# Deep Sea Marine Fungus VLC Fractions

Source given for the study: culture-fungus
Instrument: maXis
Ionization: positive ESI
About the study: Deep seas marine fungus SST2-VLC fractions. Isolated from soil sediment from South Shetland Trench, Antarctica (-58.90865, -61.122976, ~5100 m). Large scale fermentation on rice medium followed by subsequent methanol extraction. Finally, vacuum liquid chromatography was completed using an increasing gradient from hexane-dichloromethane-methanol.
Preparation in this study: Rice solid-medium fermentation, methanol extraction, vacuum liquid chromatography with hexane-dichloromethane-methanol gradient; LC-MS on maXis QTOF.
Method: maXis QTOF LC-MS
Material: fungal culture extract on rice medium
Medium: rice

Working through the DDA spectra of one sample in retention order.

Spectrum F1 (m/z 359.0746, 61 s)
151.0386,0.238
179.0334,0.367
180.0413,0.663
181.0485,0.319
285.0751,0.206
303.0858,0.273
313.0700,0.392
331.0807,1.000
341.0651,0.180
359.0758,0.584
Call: Ion formula C18H15O8+; adduct and structure open. Estimated probability 1.00.
Peak assignments: 151.0386 = C8H7O3+; 180.0413 = C9H8O4+•; 285.0751 = C16H13O5+ (loss of C2H2O3); 303.0858 = C16H15O6+ (loss of C2O2); 313.0700 = C17H13O6+ (loss of CH2O2); 331.0807 = C17H15O7+ (loss of CO); 341.0651 = C18H13O7+ (loss of H2O); 359.0758 = C18H15O8+ precursor

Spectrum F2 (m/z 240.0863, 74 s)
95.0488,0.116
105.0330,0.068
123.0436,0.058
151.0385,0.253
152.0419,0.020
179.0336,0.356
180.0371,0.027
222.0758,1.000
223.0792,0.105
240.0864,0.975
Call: Ion formula probably C11H14NO5+. Estimated probability 0.71.
Peak assignments: 95.0488 = C6H7O+; 105.0330 = C7H5O+; 123.0436 = C7H7O2+; 151.0385 = C8H7O3+ (loss of C3H7NO2); 222.0758 = C11H12NO4+ (loss of H2O); 240.0864 = C11H14NO5+ precursor

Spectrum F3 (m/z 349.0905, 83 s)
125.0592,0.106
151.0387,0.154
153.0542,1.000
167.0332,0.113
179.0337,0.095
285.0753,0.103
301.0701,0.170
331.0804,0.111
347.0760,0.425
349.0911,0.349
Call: Ion formula C17H17O8+; adduct and structure open. Estimated probability 0.99.
Peak assignments: 125.0592 = C7H9O2+; 151.0387 = C8H7O3+; 153.0542 = C8H9O3+; 167.0332 = C8H7O4+; 285.0753 = C16H13O5+ (loss of CH2O2 + H2O); 301.0701 = C16H13O6+ (loss of CH4O2); 331.0804 = C17H15O7+ (loss of H2O); 349.0911 = C17H17O8+ precursor

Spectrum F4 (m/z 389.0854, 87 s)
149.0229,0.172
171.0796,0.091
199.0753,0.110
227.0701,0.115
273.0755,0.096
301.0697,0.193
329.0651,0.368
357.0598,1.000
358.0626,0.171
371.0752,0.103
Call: Ion formula C19H17O9+; adduct and structure open. Estimated probability 0.99.
Peak assignments: 149.0229 = C8H5O3+; 171.0796 = C12H11O+; 199.0753 = C13H11O2+; 227.0701 = C14H11O3+; 273.0755 = C15H13O5+; 301.0697 = C16H13O6+ (loss of C3H4O3); 329.0651 = C17H13O7+ (loss of C2H4O2); 357.0598 = C18H13O8+ (loss of CH4O); 371.0752 = C19H15O8+ (loss of H2O)

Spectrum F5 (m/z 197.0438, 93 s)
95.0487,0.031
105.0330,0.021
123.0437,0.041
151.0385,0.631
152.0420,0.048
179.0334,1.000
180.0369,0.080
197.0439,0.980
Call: Ion formula C9H9O5+; adduct and structure open. Estimated probability 1.00.
Peak assignments: 123.0437 = C7H7O2+ (loss of C2H2O3); 151.0385 = C8H7O3+ (loss of CH2O2); 197.0439 = C9H9O5+ precursor

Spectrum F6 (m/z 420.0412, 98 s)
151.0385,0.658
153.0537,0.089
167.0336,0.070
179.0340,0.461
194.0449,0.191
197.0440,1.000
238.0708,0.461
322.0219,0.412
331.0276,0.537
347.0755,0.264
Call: No annotation.

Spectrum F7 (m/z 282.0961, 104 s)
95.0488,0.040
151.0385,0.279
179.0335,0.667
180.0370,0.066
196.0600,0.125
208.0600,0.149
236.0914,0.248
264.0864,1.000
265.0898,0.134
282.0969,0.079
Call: Likely formula C13H15NO6 ([M+H]+, ion C13H16NO6+). Estimated probability 0.96.
Peak assignments: 151.0385 = C8H7O3+; 196.0600 = C9H10NO4+ (loss of C4H6O2); 208.0600 = C10H10NO4+ (loss of C3H6O2); 236.0914 = C12H14NO4+ (loss of CH2O2); 264.0864 = C13H14NO5+ (loss of H2O); 282.0969 = C13H16NO6+ precursor
Chance of each structure for C13H15NO6 [M+H]+: Cc1c(O)c(O)c(O)c2c1C(=O)N(CCCC(=O)O)C2 (in silico): 0.17; something else: 0.83

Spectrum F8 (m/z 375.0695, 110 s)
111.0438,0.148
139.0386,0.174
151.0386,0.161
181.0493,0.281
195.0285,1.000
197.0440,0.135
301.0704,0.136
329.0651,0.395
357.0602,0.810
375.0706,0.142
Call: Ion formula C18H15O9+; adduct and structure open. Estimated probability 0.99.
Peak assignments: 111.0438 = C6H7O2+; 139.0386 = C7H7O3+; 151.0386 = C8H7O3+; 195.0285 = C9H7O5+; 197.0440 = C9H9O5+; 301.0704 = C16H13O6+ (loss of C2H2O3); 329.0651 = C17H13O7+ (loss of CH2O2); 357.0602 = C18H13O8+ (loss of H2O); 375.0706 = C18H15O9+ precursor

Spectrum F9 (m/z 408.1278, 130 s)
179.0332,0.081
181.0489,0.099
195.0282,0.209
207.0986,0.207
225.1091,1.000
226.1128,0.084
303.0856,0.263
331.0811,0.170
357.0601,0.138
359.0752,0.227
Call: No annotation.

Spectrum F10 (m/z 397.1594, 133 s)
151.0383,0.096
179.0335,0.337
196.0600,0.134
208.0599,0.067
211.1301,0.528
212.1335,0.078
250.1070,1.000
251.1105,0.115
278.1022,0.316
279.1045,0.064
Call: Likely formula C18H24N2O8 ([M+H]+, ion C18H25N2O8+). Likely class: Carboxylic acids and derivatives. Estimated probability 0.93.
Peak assignments: 151.0383 = C8H7O3+; 196.0600 = C9H10NO4+; 208.0599 = C10H10NO4+; 250.1070 = C13H16NO4+; 278.1022 = C14H16NO5+
Chance of each structure for C18H24N2O8 [M+H]+: Cc1c(O)c(O)c(O)c2c1C(=O)N(C(C(=O)NC(C(=O)O)C(C)O)C(C)C)C2 (in silico): 0.19; something else: 0.81

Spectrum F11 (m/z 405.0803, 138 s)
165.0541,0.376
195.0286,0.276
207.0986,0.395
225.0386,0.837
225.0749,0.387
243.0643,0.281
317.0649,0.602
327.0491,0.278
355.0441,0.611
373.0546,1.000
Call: Likely formula C19H16O10 ([M+H]+, ion C19H17O10+). Estimated probability 0.84.
Peak assignments: 165.0541 = C9H9O3+; 195.0286 = C9H7O5+; 225.0386 = C10H9O6+; 225.0749 = C11H13O5+; 243.0643 = C14H11O4+; 317.0649 = C16H13O7+ (loss of C3H4O3); 327.0491 = C17H11O7+ (loss of C2H6O3); 355.0441 = C18H11O8+ (loss of CH6O2); 373.0546 = C18H13O9+ (loss of CH4O)

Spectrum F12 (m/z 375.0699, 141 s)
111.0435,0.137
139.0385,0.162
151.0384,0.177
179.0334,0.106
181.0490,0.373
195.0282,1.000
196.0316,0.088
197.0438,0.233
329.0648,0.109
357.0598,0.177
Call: Likely formula C18H14O9 ([M+H]+, ion C18H15O9+). Estimated probability 0.91.
Peak assignments: 111.0435 = C6H7O2+; 139.0385 = C7H7O3+; 151.0384 = C8H7O3+; 195.0282 = C9H7O5+; 197.0438 = C9H9O5+; 329.0648 = C17H13O7+ (loss of CH2O2); 357.0598 = C18H13O8+ (loss of H2O)

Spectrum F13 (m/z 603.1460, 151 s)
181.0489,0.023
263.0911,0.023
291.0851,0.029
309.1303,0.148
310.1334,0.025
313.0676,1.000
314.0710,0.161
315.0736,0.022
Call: Ion formula C30H28NaO12+; adduct and structure open. Likely class: Flavonoids. Estimated probability 0.98.
Peak assignments: 313.0676 = C15H14NaO6+

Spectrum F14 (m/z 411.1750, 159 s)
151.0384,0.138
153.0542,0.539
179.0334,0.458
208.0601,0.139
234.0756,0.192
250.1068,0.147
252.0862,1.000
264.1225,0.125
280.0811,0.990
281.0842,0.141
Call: Likely formula C19H26N2O8 ([M+H]+, ion C19H27N2O8+). Likely class: Carboxylic acids and derivatives. Estimated probability 0.96.
Peak assignments: 151.0384 = C8H7O3+; 153.0542 = C8H9O3+; 208.0601 = C10H10NO4+; 234.0756 = C12H12NO4+; 250.1068 = C13H16NO4+; 252.0862 = C12H14NO5+; 264.1225 = C14H18NO4+; 280.0811 = C13H14NO6+

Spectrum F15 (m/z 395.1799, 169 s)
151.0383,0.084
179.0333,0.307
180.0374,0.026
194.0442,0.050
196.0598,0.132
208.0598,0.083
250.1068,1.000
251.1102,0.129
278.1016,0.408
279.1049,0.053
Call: Likely formula C19H26N2O7 ([M+H]+, ion C19H27N2O7+). Likely class: Carboxylic acids and derivatives. Estimated probability 0.96.
Peak assignments: 151.0383 = C8H7O3+; 194.0442 = C9H8NO4+; 196.0598 = C9H10NO4+; 208.0598 = C10H10NO4+; 250.1068 = C13H16NO4+; 278.1016 = C14H16NO5+

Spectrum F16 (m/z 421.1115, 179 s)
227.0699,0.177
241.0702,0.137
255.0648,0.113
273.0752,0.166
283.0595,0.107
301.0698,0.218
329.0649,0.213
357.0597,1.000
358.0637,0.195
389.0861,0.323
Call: Likely formula C20H20O10 ([M+H]+, ion C20H21O10+). Estimated probability 0.97.
Peak assignments: 227.0699 = C14H11O3+; 241.0702 = C11H13O6+; 255.0648 = C15H11O4+; 273.0752 = C15H13O5+; 283.0595 = C16H11O5+; 301.0698 = C16H13O6+; 329.0649 = C17H13O7+ (loss of C3H8O3); 357.0597 = C18H13O8+ (loss of C2H8O2); 389.0861 = C19H17O9+ (loss of CH4O)

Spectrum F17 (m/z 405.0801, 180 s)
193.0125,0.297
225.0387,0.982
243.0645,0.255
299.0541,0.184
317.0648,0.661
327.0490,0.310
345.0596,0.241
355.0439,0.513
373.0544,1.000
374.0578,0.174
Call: Ion formula C19H17O10+; adduct and structure open. Estimated probability 0.97.
Peak assignments: 193.0125 = C9H5O5+; 225.0387 = C10H9O6+; 243.0645 = C14H11O4+; 299.0541 = C16H11O6+; 317.0648 = C16H13O7+ (loss of C3H4O3); 327.0490 = C17H11O7+ (loss of C2H6O3); 345.0596 = C17H13O8+ (loss of C2H4O2); 355.0439 = C18H11O8+ (loss of CH6O2); 373.0544 = C18H13O9+ (loss of CH4O)

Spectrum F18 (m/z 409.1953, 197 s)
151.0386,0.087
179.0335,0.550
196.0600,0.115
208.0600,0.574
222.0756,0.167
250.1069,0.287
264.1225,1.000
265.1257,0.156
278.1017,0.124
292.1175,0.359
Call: Likely formula C20H28N2O7 ([M+H]+, ion C20H29N2O7+). Likely class: Carboxylic acids and derivatives. Estimated probability 0.95.
Peak assignments: 151.0386 = C8H7O3+; 196.0600 = C9H10NO4+; 208.0600 = C10H10NO4+; 222.0756 = C11H12NO4+; 250.1069 = C13H16NO4+; 264.1225 = C14H18NO4+; 278.1017 = C14H16NO5+; 292.1175 = C15H18NO5+
Chance of each structure for C20H28N2O7 [M+H]+: Cc1c(O)c(O)c(O)c2c1C(=O)N(C(CC(C)C)C(=O)NC(C(=O)O)C(C)C)C2 (in silico): 0.16; Cc1c(O)c(O)c(O)c2c1CN(C(CC(C)C)C(=O)NC(C(=O)O)C(C)C)C2=O (in silico): 0.04; something else: 0.80

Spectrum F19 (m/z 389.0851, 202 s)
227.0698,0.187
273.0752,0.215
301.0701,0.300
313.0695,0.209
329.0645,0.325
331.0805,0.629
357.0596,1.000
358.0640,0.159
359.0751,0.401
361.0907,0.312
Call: Ion formula C19H17O9+; adduct and structure open. Estimated probability 0.99.
Peak assignments: 227.0698 = C14H11O3+; 273.0752 = C15H13O5+; 301.0701 = C16H13O6+ (loss of C3H4O3); 313.0695 = C17H13O6+ (loss of C2H4O3); 329.0645 = C17H13O7+ (loss of C2H4O2); 331.0805 = C17H15O7+ (loss of C2H2O2); 357.0596 = C18H13O8+ (loss of CH4O); 359.0751 = C18H15O8+ (loss of CH2O); 361.0907 = C18H17O8+ (loss of CO)

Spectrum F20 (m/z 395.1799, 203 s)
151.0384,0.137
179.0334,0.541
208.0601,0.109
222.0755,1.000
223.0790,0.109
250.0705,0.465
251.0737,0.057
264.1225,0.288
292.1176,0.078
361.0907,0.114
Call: Likely formula C19H26N2O7 ([M+H]+, ion C19H27N2O7+). Likely class: Carboxylic acids and derivatives. Estimated probability 0.94.
Peak assignments: 151.0384 = C8H7O3+; 208.0601 = C10H10NO4+; 222.0755 = C11H12NO4+; 250.0705 = C12H12NO5+; 264.1225 = C14H18NO4+; 292.1176 = C15H18NO5+
